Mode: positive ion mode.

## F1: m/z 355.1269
123.116	0.03
138.101	0.04
147.118	0.04
149.132	0.04
159.115	0.07
173.128	0.06
190.952	0.03
191.057	0.03
199.145	0.04
203.053	0.04
215.140	0.03
231.140	0.03
256.072	0.03
260.995	0.03
264.951	0.06
279.112	0.06 C17H15N2O2+ (loss of H5NaO3)
281.089	0.03
282.974	0.05
296.153	0.03
297.119	0.04
309.083	0.06
313.204	0.03
323.100	1.00 C16H16N2NaO4+ (loss of CH4O)
324.105	0.12
334.840	0.04
341.089	0.04
353.161	0.05
355.128	0.32 C17H20N2NaO5+ precursor
Result: C17H20N2NaO5+; most likely C17H20N2O5 as [M+Na]+. No structure assigned. Another ion of the same compound would help confirm this. Estimated probability 0.90. RT = 245 s

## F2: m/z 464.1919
86.097	0.04
137.060	0.07 C8H9O2+
160.053	0.03
171.044	0.03
175.076	0.05 C11H11O2+
203.071	0.49 C12H11O3+
204.073	0.09
288.160	1.00 C17H22NO3+
289.162	0.21
290.175	0.22 C17H24NO3+
291.181	0.02
464.191	0.57 C23H30NO9+ precursor
Result: C23H30NO9+; most likely C23H29NO9 as [M+H]+. No structure assigned. Likely class: Organooxygen compounds. Estimated probability 0.95. RT = 260 s.
Possible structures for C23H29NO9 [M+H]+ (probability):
- COc1cc(C=CC=CC(=O)N2CCCCC2)ccc1OC1OC(C(=O)O)C(O)C(O)C1O (in silico) (0.20)
- something else (0.80)

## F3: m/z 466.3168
145.101	0.04
149.132	0.05
158.080	0.10
159.116	0.07 C12H15+
175.149	0.05
183.114	0.07
185.135	0.04
195.118	0.05
199.148	0.15 C15H19+
209.131	0.06
211.147	0.07
213.164	0.06 C16H21+
227.145	0.06
228.183	0.04
231.172	0.06
241.197	0.05
319.240	0.16
337.253	0.28 C24H33O+
394.275	0.05
412.285	1.00 C26H38NO3+ (loss of 3 H2O)
413.294	0.36
414.288	0.08
430.296	0.87 C26H40NO4+ (loss of 2 H2O)
431.301	0.22
432.302	0.05
448.304	0.20
449.303	0.07
466.314	0.07 C26H44NO6+ precursor
Result: Putatively glycocholic acid (C26H43NO6, [M+H]+): CC(CCC(=O)NCC(=O)O)C1CCC2C3C(O)CC4CC(O)CCC4(C)C3CC(O)C12C. Belongs to Lipids and lipid-like molecules > Steroids and steroid derivatives. RT = 326 s

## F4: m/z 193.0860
79.051	0.02
99.008	0.03
105.070	0.08 C8H9+ (loss of C3H4O3)
120.062	0.02
121.063	0.04
132.000	0.02
133.067	0.02
139.074	0.02
142.077	0.02
150.067	0.06
150.088	0.02
151.075	0.75 C9H11O2+ (loss of C2H2O)
152.045	0.03
152.079	0.09
165.092	0.68 C10H13O2+ (loss of CO)
166.100	0.06
177.092	0.03
180.053	0.02
190.048	0.02
193.087	1.00 C11H13O3+ precursor
Result: The ion is C11H13O3+. Another ion of the same compound would help confirm this. Estimated probability 0.98. RT = 266 s

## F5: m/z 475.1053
135.080	0.04 C9H11O+
151.074	0.22
152.076	0.04
152.114	0.02
165.090	0.33
166.094	0.03
181.973	0.03
193.087	0.21 C8H14FO4+
196.979	0.02
197.958	0.03
202.109	0.03 C10H12N5+
225.059	0.03
233.002	0.03
241.023	0.02
250.999	0.07
254.996	0.02
265.020	0.03
267.053	0.04
269.009	0.03 C6H7ClFN4O5+
283.034	0.06
285.061	0.03
299.139	0.07
409.040	0.03
424.065	0.04
425.063	0.03
457.096	0.06 C16H16ClF2N8O4+ (loss of H2O)
473.109	0.05
475.105	1.00 C16H18ClF2N8O5+ precursor
Result: C16H18ClF2N8O5+ fits the precursor and fragments; [M+H]+ of C16H17ClF2N8O5. Structure not assigned. RT = 266 s

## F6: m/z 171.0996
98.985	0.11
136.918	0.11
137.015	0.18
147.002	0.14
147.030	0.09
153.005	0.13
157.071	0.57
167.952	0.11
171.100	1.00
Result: No confident match or formula. RT = 279 s

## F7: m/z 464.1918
86.096	0.02
115.054	0.02
131.049	0.02
137.060	0.07 C8H9O2+
175.075	0.06 C11H11O2+
203.071	0.37 C12H11O3+
204.073	0.05
288.160	1.00 C17H22NO3+
289.161	0.19
290.174	0.30
291.180	0.04
464.193	0.45 C23H30NO9+ precursor
Result: C23H30NO9+; most likely C23H29NO9 as [M+H]+. No structure assigned. Likely class: Organooxygen compounds. Estimated probability 0.94. RT = 259 s.
Possible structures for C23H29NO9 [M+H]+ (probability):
- COc1cc(C=CC=CC(=O)N2CCCCC2)ccc1OC1OC(C(=O)O)C(O)C(O)C1O (in silico) (0.20)
- something else (0.80)

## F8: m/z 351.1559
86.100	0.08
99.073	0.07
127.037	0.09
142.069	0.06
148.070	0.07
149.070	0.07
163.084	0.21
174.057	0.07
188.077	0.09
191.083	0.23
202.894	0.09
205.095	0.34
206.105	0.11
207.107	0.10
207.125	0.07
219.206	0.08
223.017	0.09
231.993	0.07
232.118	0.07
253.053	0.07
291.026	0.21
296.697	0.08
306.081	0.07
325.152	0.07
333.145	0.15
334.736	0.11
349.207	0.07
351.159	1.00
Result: No annotation. RT = 219 s

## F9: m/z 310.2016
85.029	0.74 C4H5O2+
86.033	0.02
93.070	0.03 C7H9+
107.048	0.02
111.044	0.03 C6H7O2+
121.103	0.06
144.103	0.04 C7H14NO2+
149.097	0.08 C10H13O+
150.098	0.02
165.092	0.02
251.127	0.17
285.067	0.04
310.202	1.00 C17H28NO4+ precursor
Result: [M+H]+ of CAR 10:3, C17H27NO4 (rule-based lipid annotation). RT = 267 s

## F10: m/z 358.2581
81.069	0.08 C6H9+
85.028	0.24 C4H5O2+
85.064	0.11
89.004	0.09
95.083	0.07
117.071	0.06
128.065	0.09
137.128	0.06
139.007	0.13
144.101	0.07
155.145	0.17
158.923	0.08
172.120	0.08
174.088	0.14
210.090	0.07
212.112	0.07
214.119	0.06
216.097	0.09
223.135	0.10
236.059	0.08
252.968	0.06
268.044	0.08
280.074	0.07
284.684	0.07
301.048	0.08
315.100	0.07
341.119	0.08
358.259	1.00 C19H36NO5+ precursor
Result: acylcarnitine; CAR 12:1;O; C19H35NO5; [M+H]+. RT = 307 s

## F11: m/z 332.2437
85.028	0.23 C4H5O2+
86.095	0.02
95.086	0.02 C7H11+
105.067	0.02
107.086	0.02 C8H11+
111.085	0.04
135.117	0.02 C10H15+
136.076	0.02 C8H10NO+
140.147	0.02
144.103	0.03
145.052	0.05
153.133	0.03
161.019	0.02
172.081	0.02
183.099	0.02
220.045	0.02
227.132	0.02
245.030	0.02
245.097	0.02
247.083	0.03
255.162	0.03
256.159	0.03
272.060	0.02
282.956	0.03
315.130	0.03
315.978	0.02
320.110	0.02
332.244	1.00 C17H34NO5+ precursor
Result: Lipid: CAR 10:0;O (C17H33NO5, [M+H]+). RT = 274 s

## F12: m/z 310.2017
81.030	0.04
85.028	0.61 C4H5O2+
95.084	0.04
98.976	0.03
104.051	0.04
107.085	0.07 C8H11+
111.079	0.03
121.106	0.04
131.088	0.07
133.065	0.04 C9H9O+
133.997	0.03
149.097	0.08 C10H13O+
157.048	0.08
161.092	0.03
186.994	0.03
200.990	0.04
203.112	0.03
206.977	0.03
209.012	0.03
210.137	0.03
227.114	0.03
227.143	0.04 C16H19O+ (loss of CH9NO3)
243.104	0.03
251.132	0.11
252.060	0.03
252.943	0.03
282.120	0.04
310.203	1.00 C17H28NO4+ precursor
Result: The ion is C17H28NO4+. Estimated probability 0.95. RT = 250 s

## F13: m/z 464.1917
112.076	0.02
137.061	0.12
143.054	0.02
147.083	0.02
151.100	0.03
160.053	0.03
163.074	0.06
171.041	0.02
172.048	0.02
175.075	0.04
203.072	0.43 C15H9N+•
288.160	1.00 C17H22NO3+
289.162	0.18
290.176	0.38 C17H24NO3+
291.184	0.03
464.193	0.27 C23H30NO9+ precursor
Result: C23H30NO9+; most likely C23H29NO9 as [M+H]+. No structure assigned. Estimated probability 0.92. RT = 258 s.
Possible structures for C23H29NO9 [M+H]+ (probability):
- COc1cc(C=CC=CC(=O)N2CCCCC2)ccc1OC1OC(C(=O)O)C(O)C(O)C1O (in silico) (0.20)
- something else (0.80)

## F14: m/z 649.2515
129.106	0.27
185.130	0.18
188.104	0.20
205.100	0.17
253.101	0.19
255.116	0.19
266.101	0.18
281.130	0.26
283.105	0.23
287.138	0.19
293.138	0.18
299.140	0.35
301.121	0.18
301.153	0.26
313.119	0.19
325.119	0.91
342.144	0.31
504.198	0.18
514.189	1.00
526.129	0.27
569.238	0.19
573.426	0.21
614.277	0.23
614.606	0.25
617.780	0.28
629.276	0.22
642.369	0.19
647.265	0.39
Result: No confident match or formula. RT = 299 s

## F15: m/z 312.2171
80.058	0.03
85.028	0.40 C4H5O2+
86.031	0.02
109.101	0.06 C8H13+
123.118	0.04
124.117	0.02
127.077	0.03
144.037	0.03
144.103	0.05
147.117	0.02 C11H15+
151.110	0.02
162.056	0.03 C9H8NO2+
164.038	0.03
167.071	0.03 C9H11O3+
189.008	0.03
212.062	0.02
229.220	0.03
241.118	0.02
251.239	0.03
253.135	0.04
254.152	0.04
255.071	0.02
255.116	0.03
277.980	0.03
293.080	0.05
297.125	0.03
302.050	0.05
312.218	1.00 C17H30NO4+ precursor
Result: The ion is C17H30NO4+. Likely class: Fatty Acyls. Estimated probability 0.92. RT = 285 s

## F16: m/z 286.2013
85.029	0.52 C4H5O2+
86.032	0.02
97.101	0.02
125.096	0.01
144.100	0.02
227.128	0.17 C12H19O4+ (loss of C3H9N)
228.133	0.03
286.203	1.00 C15H28NO4+ precursor
Result: The ion is C15H28NO4+. Estimated probability 1.00. RT = 228 s

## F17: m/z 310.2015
79.053	0.08
80.951	0.09
81.070	0.17 C6H9+
85.028	1.00 C4H5O2+
93.069	0.19 C7H9+
121.101	0.06 C9H13+
127.041	0.08
129.083	0.08
132.056	0.07
145.101	0.12 C11H13+
149.101	0.10
156.076	0.08
183.035	0.07
204.106	0.08
218.992	0.07
241.057	0.07
249.042	0.17
251.126	0.37
252.128	0.09
266.024	0.07
267.053	0.09
267.082	0.07
270.959	0.13
278.062	0.07
283.036	0.07
293.139	0.07
307.031	0.06
310.201	0.96 C17H28NO4+ precursor
Result: The ion is C17H28NO4+. Likely class: Fatty Acyls. Estimated probability 0.93. RT = 270 s

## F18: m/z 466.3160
143.089	0.02
145.101	0.03
157.101	0.02 C12H13+
158.081	0.02 C7H12NO3+
159.116	0.05
169.102	0.02
185.133	0.03 C14H17+
197.130	0.03
198.133	0.02
199.148	0.05 C15H19+
209.132	0.05 C16H17+
211.147	0.06 C16H19+
213.166	0.07
225.170	0.02
227.144	0.10 C16H19O+
229.157	0.04
318.208	0.03
319.241	0.09
337.253	0.24 C24H33O+
338.257	0.10
412.285	1.00 C26H38NO3+ (loss of 3 H2O)
413.289	0.30
414.290	0.04
430.297	0.56
431.300	0.16
448.304	0.11
449.311	0.04
466.317	0.06 C26H44NO6+ precursor
Result: glycocholic acid, C26H43NO6, [M+H]+, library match (level 2). SMILES CC(CCC(=O)NCC(=O)O)C1CCC2C3C(O)CC4CC(O)CCC4(C)C3CC(O)C12C. RT = 327 s

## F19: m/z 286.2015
85.028	0.44 C4H5O2+
86.032	0.01
97.102	0.02 C7H13+
125.096	0.01
144.102	0.02 C7H14NO2+
227.128	0.14 C12H19O4+ (loss of C3H9N)
228.130	0.02
286.202	1.00 C15H28NO4+ precursor
Result: The ion is C15H28NO4+. Likely class: Fatty Acyls. Estimated probability 1.00. RT = 230 s

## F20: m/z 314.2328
85.028	0.57 C4H5O2+
86.030	0.03
97.063	0.03
109.101	0.02
123.116	0.02
135.112	0.02
144.103	0.05
153.128	0.10 C10H17O+
154.132	0.04
157.052	0.05
171.142	0.03
215.116	0.02
226.065	0.02
227.113	0.02
228.099	0.03
229.104	0.02
239.079	0.02
242.140	0.02
254.147	0.03
255.112	0.05
255.158	0.23 C14H23O4+ (loss of C3H9N)
256.160	0.02
269.130	0.03
292.151	0.02
298.108	0.02
299.141	0.02
312.204	0.02
314.233	1.00 C17H32NO4+ precursor
Result: Lipid: CAR 10:1 (C17H31NO4, [M+H]+). RT = 303 s

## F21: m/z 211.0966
121.064	0.03
135.080	0.02
150.068	0.02
151.075	0.59 C9H11O2+ (loss of C2H4O2)
152.078	0.08
165.091	0.40 C10H13O2+ (loss of CH2O2)
166.095	0.04
193.087	1.00 C11H13O3+ (loss of H2O)
194.090	0.12
211.097	0.32 C11H15O4+ precursor
Result: The ion is C11H15O4+. Likely class: Phenylpropanoic acids. Estimated probability 1.00. RT = 266 s

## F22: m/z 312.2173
84.935	0.01
85.028	0.32 C4H5O2+
85.109	0.01
95.088	0.01
98.971	0.02
103.039	0.01
109.100	0.03
123.118	0.04
124.119	0.01
133.100	0.03
144.104	0.02
145.100	0.02
151.109	0.03
171.133	0.01
184.134	0.01
197.091	0.01
203.176	0.01
204.139	0.01
205.012	0.01
237.157	0.01
253.144	0.10 C14H21O4+ (loss of C3H9N)
254.149	0.02
255.061	0.01
268.149	0.01
285.067	0.01
291.015	0.01
310.200	0.02
312.217	1.00 C17H30NO4+ precursor
Result: The ion is C17H30NO4+. Estimated probability 0.94. RT = 278 s

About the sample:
Species: Homo sapiens
Instrument: maXis 4G
Preparation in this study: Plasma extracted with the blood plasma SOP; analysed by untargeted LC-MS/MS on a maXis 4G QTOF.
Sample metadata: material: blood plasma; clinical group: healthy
Dataset: Nobel twin study blood plasma
MassIVE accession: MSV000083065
